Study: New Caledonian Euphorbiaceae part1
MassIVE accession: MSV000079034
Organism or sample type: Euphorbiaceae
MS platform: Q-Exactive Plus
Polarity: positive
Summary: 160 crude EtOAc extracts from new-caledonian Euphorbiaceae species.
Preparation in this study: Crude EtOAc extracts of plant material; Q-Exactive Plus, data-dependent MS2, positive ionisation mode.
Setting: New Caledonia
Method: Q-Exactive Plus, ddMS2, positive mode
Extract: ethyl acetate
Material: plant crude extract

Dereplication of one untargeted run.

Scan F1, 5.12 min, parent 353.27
- top: 67.0548 [C5H7+], 81.0702 [C6H9+], 95.0858 [C7H11+]
- high: 93.0701 [C7H9+], 107.0857 [C8H11+], 109.1013 [C8H13+], 121.1012 [C9H13+], 135.1166 [C10H15+], 243.1015, 261.2210 [C18H29O+]
Interpretation: Lipid MG 18:3 (C21H36O4, [M+H]+), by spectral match.

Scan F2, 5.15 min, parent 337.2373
- top: 81.0703 [C6H9+], 93.0701 [C7H9+]
- high: 67.0549 [C5H7+], 79.0546 [C6H7+], 95.0857 [C7H11+], 107.0858 [C8H11+], 121.1014 [C9H13+], 135.1168 [C10H15+]
- mid: 69.0704 [C5H9+], 105.0700 [C8H9+]
Interpretation: C20H34O5, seen as [M+H-H2O]+. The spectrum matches Prostaglandin H1, CCCCCC(O)C=CC1C2CC(OO2)C1CCCCCCC(=O)O (MSI level 2).

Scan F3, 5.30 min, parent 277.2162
- top: 93.0702 [C7H9+]
- high: 79.0546 [C6H7+], 81.0703 [C6H9+], 107.0856 [C8H11+], 121.1013 [C9H13+], 135.1167 [C10H15+]
- mid: 67.0547 [C5H7+], 95.0858 [C7H11+], 133.1010 [C10H13+], 149.1322 [C11H17+]
Interpretation: [M+H-H2O]+ of FA 18:3;O, C18H30O3; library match, given at the level the spectrum supports.

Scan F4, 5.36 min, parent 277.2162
- top: 93.0701 [C7H9+], 135.1167 [C10H15+]
- high: 79.0547 [C6H7+], 81.0703 [C6H9+], 95.0857 [C7H11+], 107.0857 [C8H11+], 121.1012 [C9H13+]
- mid: 67.0548 [C5H7+], 109.1013 [C8H13+], 149.1324 [C11H17+]
Interpretation: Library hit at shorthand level: FA 18:3;O | C18H30O3 | [M+H-H2O]+.

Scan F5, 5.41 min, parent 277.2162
- top: 93.0701 [C7H9+]
- high: 79.0547 [C6H7+], 81.0702 [C6H9+], 95.0857 [C7H11+], 107.0858 [C8H11+], 121.1011 [C9H13+], 135.1167 [C10H15+]
- mid: 67.0547 [C5H7+], 69.0704 [C5H9+], 149.1330 [C11H17+]
Interpretation: C18H30O3, seen as [M+H-H2O]+: FA 18:3;O.

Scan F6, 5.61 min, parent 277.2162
- top: 93.0700 [C7H9+], 107.0857 [C8H11+], 121.1012 [C9H13+], 135.1165 [C10H15+]
- high: 67.0547 [C5H7+], 79.0546 [C6H7+], 81.0703 [C6H9+], 95.0857 [C7H11+], 149.1323 [C11H17+]
- mid: 277.2153 [C18H29O2+ precursor]
Interpretation: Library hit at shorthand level: FA 18:3;O | C18H30O3 | [M+H-H2O]+.

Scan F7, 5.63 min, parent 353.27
- top: 81.0703 [C6H9+], 95.0859 [C7H11+]
- high: 67.0548 [C5H7+], 93.0702 [C7H9+], 107.0856 [C8H11+], 109.1014 [C8H13+], 121.1013 [C9H13+], 135.1165 [C10H15+]
- mid: 133.1012 [C10H13+], 149.1322 [C11H17+]
Interpretation: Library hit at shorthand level: MG 18:3 | C21H36O4 | [M+H]+.

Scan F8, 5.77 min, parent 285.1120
- top: 131.0491 [C9H7O+], 181.0493 [C9H9O4+]
- high: 285.1117 [C17H17O4+ precursor]
- mid: 132.0524, 182.0528
- low: 103.0544 [C8H7+], 179.0701
Interpretation: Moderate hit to Alpinetin Methyl Ether, COc1cc(OC)c2c(c1)OC(c1ccccc1)CC2=O; C17H16O4 as [M+H]+. The formula is firmer than the structure. Alternative with the same formula: Flavokawain b (COc1cc(O)c(C(=O)C=Cc2ccccc2)c(OC)c1).

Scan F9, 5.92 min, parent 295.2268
- top: 71.0861 [C5H11+]
- high: 81.0704 [C6H9+], 93.0702 [C7H9+], 99.0807 [C6H11O+], 151.1116 [C10H15O+]
- mid: 67.0548 [C5H7+], 79.0547 [C6H7+], 95.0858 [C7H11+], 107.0857 [C8H11+], 119.0857 [C9H11+]
Interpretation: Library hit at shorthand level: FA 18:3;O | C18H30O3 | [M+H]+.

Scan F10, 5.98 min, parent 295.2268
- top: 67.0548 [C5H7+], 69.0704 [C5H9+], 81.0703 [C6H9+], 93.0701 [C7H9+], 151.1116 [C10H15O+]
- high: 81.0339 [C5H5O+], 95.0494 [C6H7O+], 95.0858 [C7H11+], 107.0857 [C8H11+], 109.1012 [C8H13+]
Interpretation: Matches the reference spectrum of FA 18:3;O: C18H30O3, ion [M+H]+.

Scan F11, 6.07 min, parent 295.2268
- top: 69.0704 [C5H9+], 81.0703 [C6H9+], 93.0702 [C7H9+], 107.0857 [C8H11+], 151.1116 [C10H15O+]
- high: 67.0547 [C5H7+], 79.0547 [C6H7+], 81.0340 [C5H5O+], 95.0494 [C6H7O+], 95.0858 [C7H11+]
Interpretation: C18H30O3, seen as [M+H]+: FA 18:3;O.

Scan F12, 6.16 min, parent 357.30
- top: 69.0704 [C5H9+], 95.0858 [C7H11+], 121.1012 [C9H13+], 135.1168 [C10H15+]
- high: 67.0548 [C5H7+], 81.0703 [C6H9+], 83.0859 [C6H11+], 97.1014 [C7H13+], 107.0856 [C8H11+], 109.1013 [C8H13+]
Interpretation: MG 18:1, C21H40O4, [M+H]+ (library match).

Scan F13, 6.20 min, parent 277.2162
- top: 93.0702 [C7H9+], 121.1012 [C9H13+]
- high: 67.0548 [C5H7+], 79.0547 [C6H7+], 81.0703 [C6H9+], 107.0857 [C8H11+], 135.1167 [C10H15+]
- mid: 69.0704 [C5H9+], 95.0858 [C7H11+], 149.1323 [C11H17+]
Interpretation: FA 18:3;O, C18H30O3, [M+H-H2O]+ (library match).

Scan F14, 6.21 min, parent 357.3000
- top: 81.0704 [C6H9+], 95.0858 [C7H11+], 121.1010 [C9H13+], 135.1166 [C10H15+]
- high: 57.0705 [C4H9+], 67.0548 [C5H7+], 69.0703 [C5H9+], 83.0861 [C6H11+], 97.1015 [C7H13+], 114.0915
Interpretation: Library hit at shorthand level: MG 18:1 | C21H40O4 | [M+H]+.

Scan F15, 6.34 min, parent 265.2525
- top: 69.0704 [C5H9+], 81.0703 [C6H9+], 95.0858 [C7H11+]
- high: 67.0547 [C5H7+], 83.0859 [C6H11+], 97.1015 [C7H13+], 107.0857 [C8H11+], 109.1013 [C8H13+], 121.1011 [C9H13+], 135.1167 [C10H15+]
Interpretation: Lipid FA 18:1 (C18H34O2, [M+H-H2O]+), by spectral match.

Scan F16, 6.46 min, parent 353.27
- top: 67.0548 [C5H7+], 81.0703 [C6H9+], 95.0858 [C7H11+]
- high: 93.0701 [C7H9+], 107.0858 [C8H11+], 109.1013 [C8H13+], 121.1012 [C9H13+], 135.1167 [C10H15+], 149.1321 [C11H17+], 261.2208 [C18H29O+]
Interpretation: Lipid MG 18:3 (C21H36O4, [M+H]+), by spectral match. Double-bond position and branching are not determined.

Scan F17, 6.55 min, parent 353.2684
- top: 81.0703 [C6H9+], 95.0858 [C7H11+]
- high: 67.0548 [C5H7+], 93.0702 [C7H9+], 107.0857 [C8H11+], 109.1014 [C8H13+], 121.1012 [C9H13+], 135.1168 [C10H15+], 149.1323 [C11H17+], 261.2208 [C18H29O+]
Interpretation: Lipid MG 18:3 (C21H36O4, [M+H]+), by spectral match.

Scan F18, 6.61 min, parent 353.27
- top: 67.0549 [C5H7+], 81.0703 [C6H9+], 95.0858 [C7H11+], 121.1012 [C9H13+]
- high: 93.0703 [C7H9+], 107.0857 [C8H11+], 109.1013 [C8H13+], 135.1169 [C10H15+], 149.1323 [C11H17+], 261.2213 [C18H29O+]
Interpretation: Lipid MG 18:3 (C21H36O4, [M+H]+), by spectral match.

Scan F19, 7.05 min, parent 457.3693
- top: 95.0862 [C7H11+], 163.1485 [C12H19+]
- high: 107.0862 [C8H11+], 109.1017 [C8H13+], 121.1016 [C9H13+], 135.1172 [C10H15+], 149.1331 [C11H17+], 189.1642 [C14H21+], 191.1797 [C14H23+], 203.1800 [C15H23+]
Interpretation: C30H48O3, seen as [M+H]+. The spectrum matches Ursolic acid, C12(C(=O)O)CCC(C)C(C)C1C1=CCC3C4(C)CCC(O)C(C)(C)C4CCC3(C)C1(C)CC2 (MSI level 2). Could also be Oleanolic acid (CC1(C)CCC2(C(=O)O)CCC3(C)C(=CCC4C5(C)CCC(O)C(C)(C)C5CCC43C)C2C1).

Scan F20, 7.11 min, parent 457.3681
- top: 87.0445, 95.0860 [C7H11+]
- high: 81.0705 [C6H9+], 107.0858 [C8H11+], 109.1014 [C8H13+], 121.1014 [C9H13+], 135.1167 [C10H15+], 163.1481 [C12H19+], 189.1639 [C14H21+], 203.1793 [C15H23+]
Interpretation: Formula C30H48O3, ion [M+H]+. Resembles Ursolic acid (C(=O)(O)C12CCC(C)C(C)C1C1=CCC3C4(C)CCC(O)C(C)(C)C4CCC3(C)C1(C)CC2) but not peak for peak; possibly an isomer.

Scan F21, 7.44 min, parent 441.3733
- top: 95.0859 [C7H11+], 109.1014 [C8H13+], 121.1013 [C9H13+]
- high: 81.0704 [C6H9+], 107.0858 [C8H11+], 133.1013 [C10H13+], 135.1169 [C10H15+], 137.1324 [C10H17+], 177.1638 [C13H21+], 189.1639 [C14H21+]
Interpretation: Tentative: 22-Hydoxy-2-hopen-1-one (C30H48O2, [M+H]+), CC(C)(O)C1CCC2(C)C1CCC1(C)C2CCC2C3(C)C(=O)C=CC(C)(C)C3CCC21C, or a close isomer.

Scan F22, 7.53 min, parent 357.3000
- top: 69.0705 [C5H9+], 81.0704 [C6H9+], 83.0860 [C6H11+], 95.0858 [C7H11+], 121.1012 [C9H13+], 135.1168 [C10H15+]
- high: 67.0548 [C5H7+], 97.1015 [C7H13+], 107.0857 [C8H11+], 109.1014 [C8H13+]
Interpretation: C21H40O4, seen as [M+H]+: MG 18:1.

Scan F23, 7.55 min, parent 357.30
- top: 69.0705 [C5H9+], 81.0704 [C6H9+], 95.0858 [C7H11+], 121.1012 [C9H13+]
- high: 67.0548 [C5H7+], 83.0860 [C6H11+], 97.1015 [C7H13+], 107.0858 [C8H11+], 109.1014 [C8H13+], 135.1168 [C10H15+]
Interpretation: MG 18:1, C21H40O4, [M+H]+ (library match).

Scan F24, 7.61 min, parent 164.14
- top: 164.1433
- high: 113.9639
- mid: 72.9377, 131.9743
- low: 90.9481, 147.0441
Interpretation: No confident match or formula.

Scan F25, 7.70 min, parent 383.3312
- top: 95.0859 [C7H11+], 109.1014 [C8H13+]
- high: 81.0703 [C6H9+], 107.0858 [C8H11+], 121.1014 [C9H13+], 123.1169 [C9H15+], 135.1168 [C10H15+], 147.1168 [C11H15+], 149.1325 [C11H17+], 161.1325 [C12H17+]
Interpretation: 24-oxocholesterol (LMST01010133), C27H44O2, [M+H-H2O]+, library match (level 2). SMILES C12=CCC3C(CCC4(C)C(C(C)CCC(=O)C(C)C)CCC34)C1(C)CCC(O)C2

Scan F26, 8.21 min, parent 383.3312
- top: 81.0704 [C6H9+], 95.0859 [C7H11+], 109.1015 [C8H13+], 135.1168 [C10H15+], 161.1324 [C12H17+]
- high: 107.0859 [C8H11+], 121.1012 [C9H13+], 127.1119 [C8H15O+ from *C(C)CCC(=O)C(C)C], 147.1167 [C11H15+], 149.1323 [C11H17+]
Interpretation: Neutral formula C27H44O2 ([M+H-H2O]+); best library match 24-oxocholesterol (LMST01010133), SMILES CC(C)C(=O)CCC(C)C1CCC2C3CC=C4CC(O)CCC4(C)C3CCC12C.

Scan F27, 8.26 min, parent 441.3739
- top: 441.3723 [C30H49O2+ precursor]
- high: 95.0859 [C7H11+], 287.2367 [C20H31O+]
- mid: 107.0857 [C8H11+], 109.1014 [C8H13+], 121.1012 [C9H13+], 135.1168 [C10H15+], 189.1636 [C14H21+], 191.1792 [C14H23+], 233.1898 [C16H25O+]
Interpretation: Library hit: 11-oxo-alpha-amyrin; C30H48O2; [M+H]+; C12CCC3(C)C(C(=O)C=C4C5C(C)C(C)CCC5(C)CCC43C)C1(C)CCC(O)C2(C)C.

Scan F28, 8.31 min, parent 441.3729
- top: 441.3711 [C30H49O2+ precursor]
- high: 95.0858 [C7H11+]
- mid: 81.0704 [C6H9+], 109.1013 [C8H13+], 121.1012 [C9H13+], 123.1169 [C9H15+], 135.1166 [C10H15+], 149.0961 [C10H13O+], 189.1635 [C14H21+], 287.2361
Interpretation: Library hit: 11-oxo-alpha-amyrin; C30H48O2; [M+H]+; CC1CCC2(C)CCC3(C)C(=CC(=O)C4C5(C)CCC(O)C(C)(C)C5CCC43C)C2C1C.

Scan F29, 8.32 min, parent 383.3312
- top: 95.0859 [C7H11+], 109.1013 [C8H13+], 147.1167 [C11H15+], 161.1324 [C12H17+]
- high: 81.0704 [C6H9+], 121.1012 [C9H13+], 127.1118 [C8H15O+ from *C(C)CCC(=O)C(C)C], 135.1168 [C10H15+], 149.1324 [C11H17+], 175.1480 [C13H19+]
Interpretation: 24-oxocholesterol (LMST01010133), C27H44O2, [M+H-H2O]+, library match (level 2). SMILES CC(C)C(=O)CCC(C)C1CCC2C3CC=C4CC(O)CCC4(C)C3CCC12C

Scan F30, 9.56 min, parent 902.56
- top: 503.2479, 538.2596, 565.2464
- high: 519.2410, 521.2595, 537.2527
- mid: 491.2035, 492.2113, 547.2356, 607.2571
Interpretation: No confident match or formula.

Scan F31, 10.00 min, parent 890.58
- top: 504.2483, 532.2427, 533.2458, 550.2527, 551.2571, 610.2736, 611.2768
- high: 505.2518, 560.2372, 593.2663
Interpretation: Unknown.

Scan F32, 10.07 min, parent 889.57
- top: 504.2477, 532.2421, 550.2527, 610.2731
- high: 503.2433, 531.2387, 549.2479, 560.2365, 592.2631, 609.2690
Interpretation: No annotation.

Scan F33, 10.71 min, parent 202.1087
- top: 161.0820 [C8H9N4+]
- mid: 120.0558 [C6H6N3+], 202.1089 [C10H12N5+ precursor]
- low: 79.0296 [C4H3N2+], 93.0452 [C5H5N2+], 121.0635, 162.0867, 179.0924
Interpretation: [M+H-H2O]+, C10H13N5O, CC(=CCNc1ncnc2[nH]cnc12)CO, Zeatin [level 2]
